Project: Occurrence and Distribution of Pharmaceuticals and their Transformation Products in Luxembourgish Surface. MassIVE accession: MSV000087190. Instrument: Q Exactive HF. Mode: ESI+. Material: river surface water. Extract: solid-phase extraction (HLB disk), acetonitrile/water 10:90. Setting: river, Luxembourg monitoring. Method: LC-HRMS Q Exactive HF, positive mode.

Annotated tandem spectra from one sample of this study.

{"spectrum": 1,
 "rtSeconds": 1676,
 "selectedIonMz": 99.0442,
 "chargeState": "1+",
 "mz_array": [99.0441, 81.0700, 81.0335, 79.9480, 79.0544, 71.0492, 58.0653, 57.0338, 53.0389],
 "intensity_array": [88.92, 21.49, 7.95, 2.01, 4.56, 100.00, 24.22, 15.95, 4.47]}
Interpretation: Ion formula C5H7O2+; adduct and structure open.
Ranked candidates: Levulinic acid, CC(=O)CCC(=O)O as [M+H-H2O]+: 30%; 2-methylbut-2-enedial, CC(C=O)=CC=O as [M+H]+: 5%; alpha-Angelica lactone, CC1=CCC(=O)O1 as [M+H]+: 3%; not listed: 62%
Peaks: 99.0441 C5H7O2+ (precursor); 81.0335 C5H5O+ (H2O lost); 71.0492 C4H7O+ (CO lost); 57.0338 C3H5O+ (C2H2O lost); 53.0389 C4H5+ (CH2O2 lost)

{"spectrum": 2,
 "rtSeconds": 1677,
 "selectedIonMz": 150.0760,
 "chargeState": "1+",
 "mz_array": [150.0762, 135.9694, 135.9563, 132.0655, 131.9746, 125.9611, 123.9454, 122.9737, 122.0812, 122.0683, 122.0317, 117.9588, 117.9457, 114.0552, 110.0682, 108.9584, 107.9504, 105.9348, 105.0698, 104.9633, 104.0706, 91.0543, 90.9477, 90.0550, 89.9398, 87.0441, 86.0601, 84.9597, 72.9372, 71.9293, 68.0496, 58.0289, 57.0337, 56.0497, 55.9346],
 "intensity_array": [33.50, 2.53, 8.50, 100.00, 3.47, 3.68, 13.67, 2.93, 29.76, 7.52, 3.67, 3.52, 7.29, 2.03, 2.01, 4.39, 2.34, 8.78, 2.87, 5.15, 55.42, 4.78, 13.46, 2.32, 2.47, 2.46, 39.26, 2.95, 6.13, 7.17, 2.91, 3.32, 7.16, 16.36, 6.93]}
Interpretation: Ion C5H12NO4+, likely [M+H]+ of C5H11NO4; structure open.
Ranked candidates for C5H11NO4 [M+H]+: N-[1,3-dihydroxy-2-(hydroxymethyl)propan-2-yl]formamide, O=CNC(CO)(CO)CO: 17%; N-(2,3,4-trihydroxybutyl)formamide, O=CNCC(O)C(O)CO: 6%; not listed: 77%
Peaks: 150.0762 C5H12NO4+ (precursor); 132.0655 C5H10NO3+ (H2O lost); 122.0812 C4H12NO3+ (CO lost); 104.0706 C4H10NO2+ (CH2O2 lost); 86.0601 C4H8NO+ (CH2O2 + H2O lost); 57.0337 C3H5O+ (C2H7NO3 lost); 56.0497 C3H6N+ (C2H6O4 lost)

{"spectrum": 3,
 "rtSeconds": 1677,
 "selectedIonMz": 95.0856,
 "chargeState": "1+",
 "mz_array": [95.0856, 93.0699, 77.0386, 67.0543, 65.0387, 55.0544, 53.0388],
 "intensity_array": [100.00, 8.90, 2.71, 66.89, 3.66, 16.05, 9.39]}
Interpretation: Ion formula C7H11+; adduct and structure open.
Peaks: 95.0856 C7H11+ (precursor); 67.0543 C5H7+ (C2H4 lost); 65.0387 C5H5+ (C2H6 lost); 55.0544 C4H7+ (C3H4 lost); 53.0388 C4H5+ (C3H6 lost)

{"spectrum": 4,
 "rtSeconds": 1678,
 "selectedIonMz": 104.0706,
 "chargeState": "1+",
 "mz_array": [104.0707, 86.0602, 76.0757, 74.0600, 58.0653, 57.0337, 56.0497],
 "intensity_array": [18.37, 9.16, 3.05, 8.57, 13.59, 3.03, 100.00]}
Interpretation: Ion formula C4H10NO2+; adduct and structure open.
Peaks: 104.0707 C4H10NO2+ (precursor); 86.0602 C4H8NO+ (H2O lost); 74.0600 C3H8NO+ (CH2O lost); 58.0653 C3H8N+ (CH2O2 lost); 56.0497 C3H6N+ (CH4O2 lost)

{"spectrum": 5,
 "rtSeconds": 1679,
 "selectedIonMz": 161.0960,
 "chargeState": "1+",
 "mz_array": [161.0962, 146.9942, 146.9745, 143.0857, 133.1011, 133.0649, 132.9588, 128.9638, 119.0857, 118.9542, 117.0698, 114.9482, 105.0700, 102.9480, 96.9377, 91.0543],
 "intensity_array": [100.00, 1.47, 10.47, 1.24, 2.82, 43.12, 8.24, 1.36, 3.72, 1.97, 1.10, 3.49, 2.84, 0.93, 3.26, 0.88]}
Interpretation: Ion formula C11H13O+; adduct and structure open.
Peaks: 161.0962 C11H13O+ (precursor); 133.1011 C10H13+ (CO lost); 133.0649 C9H9O+ (C2H4 lost); 119.0857 C9H11+ (C2H2O lost); 105.0700 C8H9+ (C3H4O lost)

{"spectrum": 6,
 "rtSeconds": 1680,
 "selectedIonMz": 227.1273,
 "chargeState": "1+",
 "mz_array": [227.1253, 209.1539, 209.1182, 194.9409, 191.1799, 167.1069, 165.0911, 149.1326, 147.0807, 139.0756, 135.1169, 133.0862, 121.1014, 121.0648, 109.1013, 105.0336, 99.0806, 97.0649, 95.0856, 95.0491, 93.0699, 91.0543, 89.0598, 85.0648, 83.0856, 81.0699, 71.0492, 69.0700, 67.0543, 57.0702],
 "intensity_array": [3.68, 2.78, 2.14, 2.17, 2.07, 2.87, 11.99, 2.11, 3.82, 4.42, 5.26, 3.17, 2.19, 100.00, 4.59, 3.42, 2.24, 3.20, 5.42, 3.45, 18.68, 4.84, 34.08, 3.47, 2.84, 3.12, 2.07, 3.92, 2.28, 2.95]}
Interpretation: Ion formula probably C12H19O4+.
Peaks: 227.1253 C12H19O4+ (precursor); 165.0911 C10H13O2+ (C2H6O2 lost); 139.0756 C8H11O2+ (C4H8O2 lost); 135.1169 C10H15+ (C2H4O4 lost); 121.0648 C8H9O+ (C4H10O3 lost); 109.1013 C8H13+ (C4H6O4 lost); 95.0856 C7H11+ (C5H8O4 lost); 93.0699 C7H9+ (C5H10O4 lost); 91.0543 C7H7+ (C5H12O4 lost); 89.0598 C4H9O2+ (C8H10O2 lost)

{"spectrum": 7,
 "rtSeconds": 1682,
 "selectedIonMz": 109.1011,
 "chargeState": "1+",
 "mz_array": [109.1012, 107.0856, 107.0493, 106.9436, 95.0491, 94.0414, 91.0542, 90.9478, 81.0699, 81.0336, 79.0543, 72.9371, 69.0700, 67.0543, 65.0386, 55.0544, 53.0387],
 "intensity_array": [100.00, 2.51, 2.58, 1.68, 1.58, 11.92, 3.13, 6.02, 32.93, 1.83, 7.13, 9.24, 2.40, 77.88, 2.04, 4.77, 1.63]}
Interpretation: Ion formula C8H13+; adduct and structure open.
Peaks: 109.1012 C8H13+ (precursor); 81.0699 C6H9+ (C2H4 lost); 79.0543 C6H7+ (C2H6 lost); 67.0543 C5H7+ (C3H6 lost); 55.0544 C4H7+ (C4H6 lost)

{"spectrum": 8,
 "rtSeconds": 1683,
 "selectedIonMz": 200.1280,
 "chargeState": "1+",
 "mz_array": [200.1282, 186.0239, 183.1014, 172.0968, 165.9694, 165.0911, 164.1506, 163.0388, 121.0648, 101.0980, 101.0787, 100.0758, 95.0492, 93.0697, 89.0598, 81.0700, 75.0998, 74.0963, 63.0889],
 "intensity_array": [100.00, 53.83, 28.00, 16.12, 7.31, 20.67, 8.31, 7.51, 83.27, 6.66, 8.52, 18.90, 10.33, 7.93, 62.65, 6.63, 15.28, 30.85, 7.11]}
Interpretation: Ion formula C10H18NO3+; adduct and structure open. Class: Phenol ethers.
Peaks: 200.1282 C10H18NO3+ (precursor); 183.1014 C10H15O3+ (NH3 lost); 172.0968 C8H14NO3+ (C2H4 lost); 165.0911 C10H13O2+ (H2O + NH3 lost); 121.0648 C8H9O+ (C2H9NO2 lost); 95.0492 C6H7O+ (C4H11NO2 lost); 93.0697 C7H9+ (C3H9NO3 lost); 89.0598 C4H9O2+ (C6H9NO lost); 81.0700 C6H9+ (C4H9NO3 lost)

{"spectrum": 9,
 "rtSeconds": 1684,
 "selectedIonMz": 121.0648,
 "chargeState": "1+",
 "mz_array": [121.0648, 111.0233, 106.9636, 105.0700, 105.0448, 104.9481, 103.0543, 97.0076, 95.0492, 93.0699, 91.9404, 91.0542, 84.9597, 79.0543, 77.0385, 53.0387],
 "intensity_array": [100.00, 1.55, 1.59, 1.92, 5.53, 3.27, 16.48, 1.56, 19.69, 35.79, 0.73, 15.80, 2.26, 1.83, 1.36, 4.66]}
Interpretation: Ion formula C8H9O+; adduct and structure open. May be an in-source fragment.
Peaks: 121.0648 C8H9O+ (precursor); 103.0543 C8H7+ (H2O lost); 95.0492 C6H7O+ (C2H2 lost); 93.0699 C7H9+ (CO lost); 91.0542 C7H7+ (CH2O lost); 79.0543 C6H7+ (C2H2O lost); 53.0387 C4H5+ (C4H4O lost)

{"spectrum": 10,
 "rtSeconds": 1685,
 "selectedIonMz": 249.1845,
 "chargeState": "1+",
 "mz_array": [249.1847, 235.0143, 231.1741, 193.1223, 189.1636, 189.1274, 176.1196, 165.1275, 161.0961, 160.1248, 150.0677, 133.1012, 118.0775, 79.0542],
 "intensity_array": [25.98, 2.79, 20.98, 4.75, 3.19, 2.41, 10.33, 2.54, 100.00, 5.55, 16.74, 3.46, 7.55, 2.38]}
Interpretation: Ion formula probably C16H25O2+.
Peaks: 249.1847 C16H25O2+ (precursor); 231.1741 C16H23O+ (H2O lost); 193.1223 C12H17O2+ (C4H8 lost); 176.1196 C12H16O+•; 161.0961 C11H13O+ (C5H12O lost); 150.0677 C9H10O2+•

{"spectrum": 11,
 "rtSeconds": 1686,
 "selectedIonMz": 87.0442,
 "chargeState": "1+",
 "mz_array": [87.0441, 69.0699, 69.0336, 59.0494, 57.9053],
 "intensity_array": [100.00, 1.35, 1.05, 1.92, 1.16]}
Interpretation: Ion C4H7O2+, likely [M+H]+ of C4H6O2; structure open.
Ranked candidates for C4H6O2 [M+H]+: CC(=O)C(C)=O: 30%; 1,4-Butynediol, OCC#CCO: 4%; [(E)-prop-1-enyl] formate, CC=COC=O: 4%; 3,3-dimethyloxiran-2-one, CC1(C)OC1=O: 4%; not listed: 58%
Peaks: 87.0441 C4H7O2+ (precursor); 69.0336 C4H5O+ (H2O lost); 59.0494 C3H7O+ (CO lost)

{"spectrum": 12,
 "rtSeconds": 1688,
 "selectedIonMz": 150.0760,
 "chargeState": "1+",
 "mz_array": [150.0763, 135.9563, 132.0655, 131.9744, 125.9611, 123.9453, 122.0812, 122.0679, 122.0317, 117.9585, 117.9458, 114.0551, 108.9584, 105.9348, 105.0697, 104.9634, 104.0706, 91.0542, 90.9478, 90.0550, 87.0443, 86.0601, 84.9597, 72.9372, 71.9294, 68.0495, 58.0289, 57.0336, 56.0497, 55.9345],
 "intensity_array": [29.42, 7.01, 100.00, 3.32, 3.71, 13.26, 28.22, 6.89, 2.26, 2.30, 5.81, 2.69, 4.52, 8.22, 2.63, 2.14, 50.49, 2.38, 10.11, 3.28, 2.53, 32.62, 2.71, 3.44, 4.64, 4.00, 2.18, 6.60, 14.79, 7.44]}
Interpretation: Ion C5H12NO4+, likely [M+H]+ of C5H11NO4; structure open.
Ranked candidates for C5H11NO4 [M+H]+: N-[1,3-dihydroxy-2-(hydroxymethyl)propan-2-yl]formamide, O=CNC(CO)(CO)CO: 17%; N-(2,3,4-trihydroxybutyl)formamide, O=CNCC(O)C(O)CO: 6%; not listed: 77%
Peaks: 150.0763 C5H12NO4+ (precursor); 132.0655 C5H10NO3+ (H2O lost); 122.0812 C4H12NO3+ (CO lost); 104.0706 C4H10NO2+ (CH2O2 lost); 86.0601 C4H8NO+ (CH2O2 + H2O lost); 68.0495 C4H6N+ (CH6O4 lost); 57.0336 C3H5O+ (C2H7NO3 lost); 56.0497 C3H6N+ (C2H6O4 lost)

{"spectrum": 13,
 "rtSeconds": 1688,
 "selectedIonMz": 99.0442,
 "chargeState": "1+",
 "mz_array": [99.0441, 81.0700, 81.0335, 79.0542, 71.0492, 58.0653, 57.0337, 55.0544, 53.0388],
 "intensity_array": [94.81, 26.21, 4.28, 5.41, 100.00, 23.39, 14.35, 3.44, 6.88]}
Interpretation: Ion formula C5H7O2+; adduct and structure open.
Ranked candidates: Levulinic acid, CC(=O)CCC(=O)O as [M+H-H2O]+: 30%; 2-methylbut-2-enedial, CC(C=O)=CC=O as [M+H]+: 5%; alpha-Angelica lactone, CC1=CCC(=O)O1 as [M+H]+: 3%; not listed: 62%
Peaks: 99.0441 C5H7O2+ (precursor); 81.0335 C5H5O+ (H2O lost); 71.0492 C4H7O+ (CO lost); 57.0337 C3H5O+ (C2H2O lost); 53.0388 C4H5+ (CH2O2 lost)

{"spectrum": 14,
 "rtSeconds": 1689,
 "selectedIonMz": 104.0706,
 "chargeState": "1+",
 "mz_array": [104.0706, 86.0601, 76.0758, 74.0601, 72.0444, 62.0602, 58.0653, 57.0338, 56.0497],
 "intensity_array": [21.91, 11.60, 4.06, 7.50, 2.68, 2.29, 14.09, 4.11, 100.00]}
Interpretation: Ion formula C4H10NO2+; adduct and structure open.
Peaks: 104.0706 C4H10NO2+ (precursor); 86.0601 C4H8NO+ (H2O lost); 76.0758 C3H10NO+ (CO lost); 74.0601 C3H8NO+ (CH2O lost); 58.0653 C3H8N+ (CH2O2 lost); 57.0338 C3H5O+ (CH5NO lost); 56.0497 C3H6N+ (CH4O2 lost)

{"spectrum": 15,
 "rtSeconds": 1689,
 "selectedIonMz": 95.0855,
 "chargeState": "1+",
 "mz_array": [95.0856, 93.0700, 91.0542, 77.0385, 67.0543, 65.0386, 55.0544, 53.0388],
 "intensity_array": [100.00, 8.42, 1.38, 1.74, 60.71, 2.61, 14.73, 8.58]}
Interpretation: Ion formula C7H11+; adduct and structure open.
Peaks: 95.0856 C7H11+ (precursor); 67.0543 C5H7+ (C2H4 lost); 65.0386 C5H5+ (C2H6 lost); 55.0544 C4H7+ (C3H4 lost); 53.0388 C4H5+ (C3H6 lost)

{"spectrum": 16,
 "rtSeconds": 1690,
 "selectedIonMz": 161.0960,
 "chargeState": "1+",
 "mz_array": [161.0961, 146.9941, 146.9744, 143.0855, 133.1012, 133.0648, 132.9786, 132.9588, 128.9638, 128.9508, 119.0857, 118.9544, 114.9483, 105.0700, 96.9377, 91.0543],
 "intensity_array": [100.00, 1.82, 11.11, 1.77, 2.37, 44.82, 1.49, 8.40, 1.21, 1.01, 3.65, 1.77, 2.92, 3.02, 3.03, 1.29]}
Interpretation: Ion formula C11H13O+; adduct and structure open.
Peaks: 161.0961 C11H13O+ (precursor); 133.1012 C10H13+ (CO lost); 133.0648 C9H9O+ (C2H4 lost); 119.0857 C9H11+ (C2H2O lost); 105.0700 C8H9+ (C3H4O lost)

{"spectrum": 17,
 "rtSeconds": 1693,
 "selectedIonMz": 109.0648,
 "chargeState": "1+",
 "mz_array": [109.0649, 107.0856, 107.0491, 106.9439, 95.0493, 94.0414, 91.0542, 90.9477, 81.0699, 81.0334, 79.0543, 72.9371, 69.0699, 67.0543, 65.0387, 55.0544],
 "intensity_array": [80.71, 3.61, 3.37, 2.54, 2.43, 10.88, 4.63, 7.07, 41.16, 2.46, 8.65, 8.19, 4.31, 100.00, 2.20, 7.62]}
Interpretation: Ion formula C7H9O+; adduct and structure open.
Peaks: 109.0649 C7H9O+ (precursor); 94.0414 C6H6O+•; 91.0542 C7H7+ (H2O lost); 81.0699 C6H9+ (CO lost); 79.0543 C6H7+ (CH2O lost); 67.0543 C5H7+ (C2H2O lost); 55.0544 C4H7+ (C3H2O lost)

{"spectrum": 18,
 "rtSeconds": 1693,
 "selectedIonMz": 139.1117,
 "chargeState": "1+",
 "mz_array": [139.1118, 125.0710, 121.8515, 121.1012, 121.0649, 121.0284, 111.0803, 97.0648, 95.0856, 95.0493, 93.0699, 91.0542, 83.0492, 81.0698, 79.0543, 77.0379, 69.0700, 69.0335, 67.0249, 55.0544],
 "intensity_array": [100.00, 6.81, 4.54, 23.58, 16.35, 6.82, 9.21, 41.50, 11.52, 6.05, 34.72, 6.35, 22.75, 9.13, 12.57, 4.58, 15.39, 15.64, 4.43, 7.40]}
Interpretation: Ion formula C9H15O+; adduct and structure open.
Peaks: 139.1118 C9H15O+ (precursor); 121.1012 C9H13+ (H2O lost); 111.0803 C7H11O+ (C2H4 lost); 97.0648 C6H9O+ (C3H6 lost); 95.0856 C7H11+ (C2H4O lost); 95.0493 C6H7O+ (C3H8 lost); 93.0699 C7H9+ (C2H6O lost); 91.0542 C7H7+ (C2H8O lost); 83.0492 C5H7O+ (C4H8 lost); 81.0698 C6H9+ (C3H6O lost); 79.0543 C6H7+ (C3H8O lost); 77.0379 C6H5+ (C3H10O lost); 69.0700 C5H9+ (C4H6O lost); 69.0335 C4H5O+ (C5H10 lost); 55.0544 C4H7+ (C5H8O lost)
